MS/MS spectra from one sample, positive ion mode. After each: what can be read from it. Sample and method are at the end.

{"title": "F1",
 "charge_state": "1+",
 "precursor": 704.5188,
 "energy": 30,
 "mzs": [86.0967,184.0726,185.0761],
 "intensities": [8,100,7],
 "ion": ["C5H12N+","C5H15NO4P+",""]}
Result: [M+H]+ of PC 30:1, C38H74NO8P (rule-based lipid annotation). Sum composition; the individual chains are not resolved. Retention 733 s.

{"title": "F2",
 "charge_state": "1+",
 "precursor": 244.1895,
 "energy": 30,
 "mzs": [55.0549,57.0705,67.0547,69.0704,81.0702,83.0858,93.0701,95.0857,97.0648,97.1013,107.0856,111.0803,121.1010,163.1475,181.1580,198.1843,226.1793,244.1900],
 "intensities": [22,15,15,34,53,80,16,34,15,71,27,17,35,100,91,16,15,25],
 "ion": ["C4H7+","C4H9+","C5H7+","C5H9+","C6H9+","C6H11+","C7H9+","C7H11+","C6H9O+","C7H13+","C8H11+","C7H11O+","C9H13+","C12H19+ (CH7NO3 lost)","C12H21O+ (CH5NO2 lost)","C12H24NO+ (CH2O2 lost)","C13H24NO2+ (H2O lost)","precursor"]}
Result: C13H26NO3+; most likely C13H25NO3 as [M+H]+. No structure assigned. Likely class: Fatty Acyls. Retention 736 s.
Candidates for C13H25NO3 [M+H]+, with the chance of each: 13% 13-amino-13-oxotridecanoic acid, NC(=O)CCCCCCCCCCCC(=O)O (in silico); 87% something else

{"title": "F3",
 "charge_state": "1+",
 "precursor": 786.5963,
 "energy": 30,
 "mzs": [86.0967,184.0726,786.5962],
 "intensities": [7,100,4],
 "ion": ["C5H12N+","C5H15NO4P+","precursor"]}
Result: phosphatidylcholine; PC 36:2; C44H84NO8P; [M+H]+. Retention 731 s.

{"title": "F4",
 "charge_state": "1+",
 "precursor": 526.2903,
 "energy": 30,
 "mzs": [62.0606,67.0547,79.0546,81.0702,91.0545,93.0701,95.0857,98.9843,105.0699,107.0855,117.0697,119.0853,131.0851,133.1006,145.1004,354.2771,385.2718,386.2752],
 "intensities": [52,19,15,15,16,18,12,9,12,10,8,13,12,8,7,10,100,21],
 "ion": ["C2H8NO+","C5H7+","C6H7+","C6H9+","C7H7+","C7H9+","C7H11+","H4O4P+","C8H9+","C8H11+","C9H9+","C9H11+","C10H11+","C10H13+","C11H13+","","",""]}
Result: Lipid: LPE 22:6 (C27H44NO7P, [M+H]+). Retention 714 s.

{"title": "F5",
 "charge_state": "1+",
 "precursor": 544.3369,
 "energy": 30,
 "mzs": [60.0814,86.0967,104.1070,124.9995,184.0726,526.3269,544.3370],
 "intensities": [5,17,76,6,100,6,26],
 "ion": ["C3H10N+","C5H12N+","C5H14NO+","C2H6O4P+","C5H15NO4P+","C28H49NO6P+ (H2O lost)","precursor"]}
Result: lysophosphatidylcholine; LPC 20:4; C28H50NO7P; [M+H]+. Double-bond position and branching are not determined. Retention 727 s.

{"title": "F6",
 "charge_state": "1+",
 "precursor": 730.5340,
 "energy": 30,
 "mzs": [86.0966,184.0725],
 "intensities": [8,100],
 "ion": ["C5H12N+","C5H15NO4P+"]}
Result: Level 3: PC 32:2 | C40H76NO8P | [M+H]+. Retention 733 s.

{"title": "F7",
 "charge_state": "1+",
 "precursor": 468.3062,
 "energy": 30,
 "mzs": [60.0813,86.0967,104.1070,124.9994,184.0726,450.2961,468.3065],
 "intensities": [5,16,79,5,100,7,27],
 "ion": ["C3H10N+","C5H12N+","C5H14NO+","C2H6O4P+","C5H15NO4P+","C22H45NO6P+ (H2O lost)","precursor"]}
Result: LPC 14:0, C22H46NO7P, [M+H]+; lysophosphatidylcholine by its class-specific fragments. Retention 699 s.

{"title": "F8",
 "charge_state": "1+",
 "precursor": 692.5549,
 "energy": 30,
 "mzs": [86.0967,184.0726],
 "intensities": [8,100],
 "ion": ["C5H12N+","C5H15NO4P+"]}
Result: Lipid: PC O-30:0 (C38H78NO7P, [M+H]+). Only the total of carbons and double bonds is known. Retention 733 s.

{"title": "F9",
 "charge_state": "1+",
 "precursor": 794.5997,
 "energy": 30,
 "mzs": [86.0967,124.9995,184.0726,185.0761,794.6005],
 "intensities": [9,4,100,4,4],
 "ion": ["C5H12N+","C2H6O4P+","C5H15NO4P+","","precursor"]}
Result: ether phosphatidylcholine; PC O-38:5; C46H84NO7P; [M+H]+. Retention 730 s.

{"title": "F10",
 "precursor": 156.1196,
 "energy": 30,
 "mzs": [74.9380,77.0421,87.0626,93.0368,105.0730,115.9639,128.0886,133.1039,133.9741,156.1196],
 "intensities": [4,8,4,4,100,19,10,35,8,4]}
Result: No annotation. Retention 692 s.

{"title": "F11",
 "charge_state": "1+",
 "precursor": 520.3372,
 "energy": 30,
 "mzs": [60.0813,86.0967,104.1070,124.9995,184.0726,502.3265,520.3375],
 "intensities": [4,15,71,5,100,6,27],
 "ion": ["C3H10N+","C5H12N+","C5H14NO+","C2H6O4P+","C5H15NO4P+","","precursor"]}
Result: Lipid: LPC 18:2 (C26H50NO7P, [M+H]+). Retention 729 s.

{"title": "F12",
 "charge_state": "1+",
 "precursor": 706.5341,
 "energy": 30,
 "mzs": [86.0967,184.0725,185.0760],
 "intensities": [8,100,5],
 "ion": ["C5H12N+","C5H15NO4P+",""]}
Result: Fragments are those of a phosphatidylcholine. Mass fits PC 30:0, C38H76NO8P, as [M+H]+. Retention 734 s.

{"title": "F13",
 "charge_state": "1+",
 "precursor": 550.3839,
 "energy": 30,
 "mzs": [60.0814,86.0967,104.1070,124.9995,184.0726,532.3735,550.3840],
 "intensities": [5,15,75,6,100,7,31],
 "ion": ["C3H10N+","C5H12N+","C5H14NO+","C2H6O4P+","C5H15NO4P+","C28H55NO6P+ (H2O lost)","precursor"]}
Result: LPC 20:1, C28H56NO7P, [M+H]+; lysophosphatidylcholine by its class-specific fragments. The chain is known only by its carbons and double bonds. Retention 693 s.

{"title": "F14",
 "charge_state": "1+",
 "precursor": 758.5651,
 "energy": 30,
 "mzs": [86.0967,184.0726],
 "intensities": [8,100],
 "ion": ["C5H12N+","C5H15NO4P+"]}
Result: Lipid: PC 34:2 (C42H80NO8P, [M+H]+). Retention 732 s.

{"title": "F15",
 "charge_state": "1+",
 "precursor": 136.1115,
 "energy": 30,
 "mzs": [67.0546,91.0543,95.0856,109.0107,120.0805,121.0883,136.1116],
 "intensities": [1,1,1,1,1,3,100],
 "ion": ["C5H7+ (C4H7N lost)","C7H7+ (C2H7N lost)","C7H11+ (C2H3N lost)","","C8H10N+ (CH4 lost)","C8H11N+•","precursor"]}
Result: Ion formula C9H14N+; adduct and structure open. Retention 736 s.

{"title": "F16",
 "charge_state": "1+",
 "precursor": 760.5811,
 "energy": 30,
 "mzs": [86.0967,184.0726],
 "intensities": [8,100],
 "ion": ["C5H12N+","C5H15NO4P+"]}
Result: phosphatidylcholine; PC 34:1; C42H82NO8P; [M+H]+. Retention 731 s.

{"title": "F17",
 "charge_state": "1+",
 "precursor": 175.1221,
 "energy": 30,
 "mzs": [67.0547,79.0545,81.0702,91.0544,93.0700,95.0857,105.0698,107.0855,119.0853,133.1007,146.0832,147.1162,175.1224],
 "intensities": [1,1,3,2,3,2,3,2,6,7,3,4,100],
 "ion": ["C5H7+","C6H7+ (C5H8N2 lost)","C6H9+ (C5H6N2 lost)","C7H7+ (C4H8N2 lost)","C7H9+ (C4H6N2 lost)","C7H11+ (C4H4N2 lost)","C8H9+ (C3H6N2 lost)","C8H11+ (C3H4N2 lost)","C9H11+ (C2H4N2 lost)","C10H13+ (CH2N2 lost)","C9H10N2+•","","precursor"]}
Result: Ion formula C11H15N2+; adduct and structure open. Retention 739 s.

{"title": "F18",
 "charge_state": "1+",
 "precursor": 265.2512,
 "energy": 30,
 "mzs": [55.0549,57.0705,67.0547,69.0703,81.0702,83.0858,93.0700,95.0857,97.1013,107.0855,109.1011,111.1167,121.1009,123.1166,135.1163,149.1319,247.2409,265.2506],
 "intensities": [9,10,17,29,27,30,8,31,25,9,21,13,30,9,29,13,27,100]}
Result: Unknown. Retention 695 s.

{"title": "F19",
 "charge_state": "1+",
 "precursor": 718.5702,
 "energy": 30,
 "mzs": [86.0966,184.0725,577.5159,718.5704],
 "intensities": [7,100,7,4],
 "ion": ["C5H12N+","C5H15NO4P+","","precursor"]}
Result: Level 3: PC O-32:1 | C40H80NO7P | [M+H]+. Retention 733 s.

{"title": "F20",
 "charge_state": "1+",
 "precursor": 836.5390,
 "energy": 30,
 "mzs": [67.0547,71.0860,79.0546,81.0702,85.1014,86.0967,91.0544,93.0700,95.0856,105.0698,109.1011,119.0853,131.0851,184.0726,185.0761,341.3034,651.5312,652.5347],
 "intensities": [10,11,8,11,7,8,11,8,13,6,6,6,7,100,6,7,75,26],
 "ion": ["C5H7+","C5H11+","C6H7+","C6H9+","C6H13+","","C7H7+","C7H9+","C7H11+","C8H9+","C8H13+","C9H11+","C10H11+","","","C21H41O3+","",""]}
Result: PS 40:6, C46H78NO10P, [M+H]+; phosphatidylserine by its class-specific fragments. Retention 733 s.

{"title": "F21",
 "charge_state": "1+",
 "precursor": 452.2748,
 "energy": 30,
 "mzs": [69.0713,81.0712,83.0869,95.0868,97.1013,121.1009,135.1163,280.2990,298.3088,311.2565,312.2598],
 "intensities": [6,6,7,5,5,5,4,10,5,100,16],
 "ion": ["","","","","C7H13+","C9H13+","C10H15+","C19H38N+","","C19H35O3+",""]}
Result: Level 3: LPE 16:1 | C21H42NO7P | [M+H]+. Retention 697 s.

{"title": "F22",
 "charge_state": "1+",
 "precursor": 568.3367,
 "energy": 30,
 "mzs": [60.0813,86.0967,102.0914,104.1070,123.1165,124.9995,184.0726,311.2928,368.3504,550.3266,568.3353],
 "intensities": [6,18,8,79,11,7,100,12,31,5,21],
 "ion": ["C3H10N+","C5H12N+","C5H12NO+","C5H14NO+","C9H15+","C2H6O4P+","C5H15NO4P+","","","C30H49NO6P+ (H2O lost)","precursor"]}
Result: lysophosphatidylcholine; LPC 22:6; C30H50NO7P; [M+H]+. Retention 720 s.

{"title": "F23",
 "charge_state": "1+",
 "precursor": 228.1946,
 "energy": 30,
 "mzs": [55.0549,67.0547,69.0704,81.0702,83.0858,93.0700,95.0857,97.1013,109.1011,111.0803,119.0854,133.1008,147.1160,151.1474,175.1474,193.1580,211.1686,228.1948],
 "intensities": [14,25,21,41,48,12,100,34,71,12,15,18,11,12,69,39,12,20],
 "ion": ["C4H7+","C5H7+","C5H9+","C6H9+","C6H11+","C7H9+","C7H11+","C7H13+","C8H13+","C7H11O+","C9H11+","C10H13+ (C3H13NO2 lost)","C11H15+ (C2H11NO2 lost)","C11H19+ (C2H7NO2 lost)","C13H19+ (2 H2O + NH3 lost)","C13H21O+ (H2O + NH3 lost)","C13H23O2+ (NH3 lost)","precursor"]}
Result: Ion formula C13H26NO2+; adduct and structure open. Likely class: Fatty Acyls. Retention 722 s.

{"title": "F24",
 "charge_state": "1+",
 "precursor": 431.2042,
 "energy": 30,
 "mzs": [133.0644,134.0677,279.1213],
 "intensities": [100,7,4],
 "ion": ["C9H9O+","","C15H19O5+"]}
Result: C24H31O7+; most likely C24H30O7 as [M+H]+. No structure assigned. Likely class: Benzene and substituted derivatives. Retention 693 s.

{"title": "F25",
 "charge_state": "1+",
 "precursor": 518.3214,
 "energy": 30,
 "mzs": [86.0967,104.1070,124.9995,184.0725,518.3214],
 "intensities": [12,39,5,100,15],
 "ion": ["C5H12N+","C5H14NO+","C2H6O4P+","C5H15NO4P+","precursor"]}
Result: lysophosphatidylcholine; LPC 18:3; C26H48NO7P; [M+H]+. Retention 698 s.

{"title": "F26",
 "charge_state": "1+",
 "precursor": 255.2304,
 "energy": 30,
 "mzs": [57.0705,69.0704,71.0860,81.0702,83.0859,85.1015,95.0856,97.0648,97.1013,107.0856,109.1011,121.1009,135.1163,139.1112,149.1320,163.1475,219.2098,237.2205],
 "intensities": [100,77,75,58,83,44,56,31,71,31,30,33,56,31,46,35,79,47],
 "ion": ["C4H9+","C5H9+","C5H11+","C6H9+","C6H11+","C6H13+","C7H11+","C6H9O+","C7H13+","C8H11+","C8H13+","C9H13+","C10H15+","C9H15O+","","","C16H27+ (2 H2O lost)","C16H29O+ (H2O lost)"]}
Result: Ion formula C16H31O2+; adduct and structure open. Likely class: Fatty Acyls. Retention 741 s.

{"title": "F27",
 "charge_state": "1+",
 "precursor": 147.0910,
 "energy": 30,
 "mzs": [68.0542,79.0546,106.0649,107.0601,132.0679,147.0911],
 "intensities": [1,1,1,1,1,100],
 "ion": ["","C6H7+ (C3H4N2 lost)","C7H8N+ (C2H3N lost)","C6H7N2+ (C3H4 lost)","C8H8N2+•","precursor"]}
Result: Ion formula C9H11N2+; adduct and structure open. Retention 737 s.

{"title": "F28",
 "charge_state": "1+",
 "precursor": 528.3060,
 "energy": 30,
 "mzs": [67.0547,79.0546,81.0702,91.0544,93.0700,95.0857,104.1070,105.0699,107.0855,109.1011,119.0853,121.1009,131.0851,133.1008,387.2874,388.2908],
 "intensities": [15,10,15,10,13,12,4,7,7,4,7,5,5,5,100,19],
 "ion": ["C5H7+","C6H7+","C6H9+","C7H7+","C7H9+","C7H11+","","C8H9+","C8H11+","C8H13+","C9H11+","C9H13+","C10H11+","C10H13+","",""]}
Result: lysophosphatidylethanolamine; LPE 22:5; C27H46NO7P; [M+H]+. Retention 719 s.

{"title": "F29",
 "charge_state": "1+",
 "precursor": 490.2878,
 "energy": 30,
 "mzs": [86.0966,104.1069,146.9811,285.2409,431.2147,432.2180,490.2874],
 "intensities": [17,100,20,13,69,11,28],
 "ion": ["C5H12N+","C5H14NO+","C2H5NaO4P+","","","","precursor"]}
Result: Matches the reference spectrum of LPC 14:0: C22H46NO7P, ion [M+Na]+. Class: lysophosphatidylcholine. Retention 696 s.

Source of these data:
Source: Homo sapiens
Strain: RKO
Time: 72 h pyruvate deprivation
Method: positive mode, HSS T3 reversed phase
Treatment: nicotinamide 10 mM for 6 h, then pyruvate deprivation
Material: colorectal cancer cells
This injection: genotype: wild-type
Study: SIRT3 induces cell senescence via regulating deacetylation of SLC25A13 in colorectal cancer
